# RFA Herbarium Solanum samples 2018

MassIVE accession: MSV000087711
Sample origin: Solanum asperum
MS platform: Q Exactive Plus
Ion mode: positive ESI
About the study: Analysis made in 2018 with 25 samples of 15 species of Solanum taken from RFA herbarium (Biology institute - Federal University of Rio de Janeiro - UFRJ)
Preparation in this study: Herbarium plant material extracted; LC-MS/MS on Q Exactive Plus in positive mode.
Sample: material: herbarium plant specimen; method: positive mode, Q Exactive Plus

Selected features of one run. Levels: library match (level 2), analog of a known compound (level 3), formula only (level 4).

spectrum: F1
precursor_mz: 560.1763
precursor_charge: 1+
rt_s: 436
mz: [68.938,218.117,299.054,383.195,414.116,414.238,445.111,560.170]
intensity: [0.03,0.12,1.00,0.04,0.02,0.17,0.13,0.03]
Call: No confident match or formula.

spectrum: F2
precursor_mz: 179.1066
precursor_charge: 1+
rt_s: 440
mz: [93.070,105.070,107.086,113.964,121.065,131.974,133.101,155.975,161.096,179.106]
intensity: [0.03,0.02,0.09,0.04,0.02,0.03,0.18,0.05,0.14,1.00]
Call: The ion is C11H15O2+. (p = 1.00).
Fragment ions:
- 179.106 = precursor
- 161.096 = C11H13O+
- 133.101 = C10H13+
- 121.065 = C8H9O+
- 107.086 = C8H11+
- 105.070 = C8H9+
- 93.070 = C7H9+

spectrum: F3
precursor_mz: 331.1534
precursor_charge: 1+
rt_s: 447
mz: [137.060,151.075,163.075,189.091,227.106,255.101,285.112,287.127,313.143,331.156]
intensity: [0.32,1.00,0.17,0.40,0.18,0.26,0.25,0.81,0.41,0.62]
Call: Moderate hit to Tetrahydrosappanone A Trimethyl Ether, COc1ccc2c(c1)OCC(Cc1ccc(OC)c(OC)c1)C2O; C19H22O5 as [M+H]+. The formula is firmer than the structure.
Fragment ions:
- 331.156 = precursor
- 313.143 = C19H21O4+
- 287.127 = C17H19O4+
- 285.112 = C17H17O4+
- 255.101 = C16H15O3+
- 227.106 = C15H15O2+
- 189.091 = C12H13O2+
- 163.075 = C10H11O2+
- 151.075 = C9H11O2+
- 137.060 = C8H9O2+

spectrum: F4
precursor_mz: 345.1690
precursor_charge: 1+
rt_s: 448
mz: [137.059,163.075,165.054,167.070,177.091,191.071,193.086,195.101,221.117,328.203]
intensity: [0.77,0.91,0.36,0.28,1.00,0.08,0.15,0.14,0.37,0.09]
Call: The ion is C20H25O5+. (p = 1.00).
Fragment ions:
- 221.117 = C13H17O3+
- 195.101 = C11H15O3+
- 193.086 = C11H13O3+
- 191.071 = C11H11O3+
- 177.091 = C11H13O2+
- 167.070 = C9H11O3+
- 165.054 = C9H9O3+
- 163.075 = C10H11O2+
- 137.059 = C8H9O2+

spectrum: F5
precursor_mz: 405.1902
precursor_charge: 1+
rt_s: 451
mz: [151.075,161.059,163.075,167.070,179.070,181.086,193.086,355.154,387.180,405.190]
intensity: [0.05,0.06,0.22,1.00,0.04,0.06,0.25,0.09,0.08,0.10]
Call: The ion is C22H29O7+. (p = 1.00).
Fragment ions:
- 405.190 = precursor
- 387.180 = C22H27O6+
- 355.154 = C21H23O5+
- 193.086 = C11H13O3+
- 181.086 = C10H13O3+
- 179.070 = C10H11O3+
- 167.070 = C9H11O3+
- 163.075 = C10H11O2+
- 161.059 = C10H9O2+
- 151.075 = C9H11O2+

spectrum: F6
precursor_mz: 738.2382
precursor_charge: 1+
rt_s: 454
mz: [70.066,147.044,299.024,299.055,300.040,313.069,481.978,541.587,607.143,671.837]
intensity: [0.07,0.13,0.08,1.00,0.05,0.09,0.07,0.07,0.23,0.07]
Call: No confident match or formula.

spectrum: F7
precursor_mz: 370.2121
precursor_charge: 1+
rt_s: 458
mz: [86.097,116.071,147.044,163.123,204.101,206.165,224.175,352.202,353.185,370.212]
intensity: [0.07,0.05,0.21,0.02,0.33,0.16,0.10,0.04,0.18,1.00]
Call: Likely formula C21H27N3O3 ([M+H]+, ion C21H28N3O3+). (p = 0.86).
Fragment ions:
- 370.212 = precursor
- 353.185 = C21H25N2O3+
- 352.202 = C21H26N3O2+
- 224.175 = C12H22N3O+
- 206.165 = C12H20N3+
- 204.101 = C12H14NO2+
- 163.123 = C10H15N2+
- 147.044 = C9H7O2+
- 116.071 = C5H10NO2+
- 86.097 = C5H12N+

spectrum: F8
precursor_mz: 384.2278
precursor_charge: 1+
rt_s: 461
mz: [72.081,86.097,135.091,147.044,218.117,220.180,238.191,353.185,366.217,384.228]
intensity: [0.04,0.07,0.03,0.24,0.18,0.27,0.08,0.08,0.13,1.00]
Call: The ion is C22H30N3O3+. (p = 0.98).
Fragment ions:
- 384.228 = precursor
- 366.217 = C22H28N3O2+
- 353.185 = C21H25N2O3+
- 238.191 = C13H24N3O+
- 220.180 = C13H22N3+
- 218.117 = C13H16NO2+
- 147.044 = C9H7O2+
- 135.091 = C8H11N2+
- 86.097 = C5H12N+
- 72.081 = C4H10N+

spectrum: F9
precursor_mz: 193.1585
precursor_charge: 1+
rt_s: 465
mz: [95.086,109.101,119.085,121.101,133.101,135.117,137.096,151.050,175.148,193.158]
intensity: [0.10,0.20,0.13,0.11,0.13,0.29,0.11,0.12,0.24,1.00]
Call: The ion is C13H21O+. May be an in-source fragment. (p = 1.00).
Fragment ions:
- 193.158 = precursor
- 175.148 = C13H19+
- 137.096 = C9H13O+
- 135.117 = C10H15+
- 133.101 = C10H13+
- 121.101 = C9H13+
- 119.085 = C9H11+
- 109.101 = C8H13+
- 95.086 = C7H11+

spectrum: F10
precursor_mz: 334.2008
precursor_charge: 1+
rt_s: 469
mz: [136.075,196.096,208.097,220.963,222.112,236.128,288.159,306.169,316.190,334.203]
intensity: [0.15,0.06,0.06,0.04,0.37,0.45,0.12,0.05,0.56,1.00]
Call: Likely formula C19H27NO4 ([M+H]+, ion C19H28NO4+). (p = 1.00).
Fragment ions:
- 334.203 = precursor
- 316.190 = C19H26NO3+
- 306.169 = C17H24NO4+
- 288.159 = C17H22NO3+
- 236.128 = C13H18NO3+
- 222.112 = C12H16NO3+
- 208.097 = C11H14NO3+
- 196.096 = C10H14NO3+
- 136.075 = C8H10NO+

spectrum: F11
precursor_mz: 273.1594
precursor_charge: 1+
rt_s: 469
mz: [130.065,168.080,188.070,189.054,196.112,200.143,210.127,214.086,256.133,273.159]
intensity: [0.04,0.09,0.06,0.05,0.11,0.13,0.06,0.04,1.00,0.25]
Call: Likely formula C16H20N2O2 ([M+H]+, ion C16H21N2O2+). (p = 0.88).
Fragment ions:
- 273.159 = precursor
- 256.133 = C16H18NO2+
- 210.127 = C15H16N+
- 200.143 = C14H18N+
- 196.112 = C14H14N+
- 188.070 = C11H10NO2+
- 168.080 = C12H10N+
- 130.065 = C9H8N+
Candidates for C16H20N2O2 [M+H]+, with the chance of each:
- CCCCC1NC(C(=O)O)Cc2c1[nH]c1ccccc21 (0.46)
- CC(C)CC1NC(C(=O)O)Cc2c1[nH]c1ccccc21 (0.16)
- none of these (0.38)

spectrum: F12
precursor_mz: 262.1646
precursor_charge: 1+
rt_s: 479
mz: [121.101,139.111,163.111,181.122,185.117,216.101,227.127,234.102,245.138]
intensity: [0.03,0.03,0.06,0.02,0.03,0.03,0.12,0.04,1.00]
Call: The ion is C12H24NO5+. (p = 1.00).
Fragment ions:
- 245.138 = C12H21O5+
- 163.111 = C11H15O+
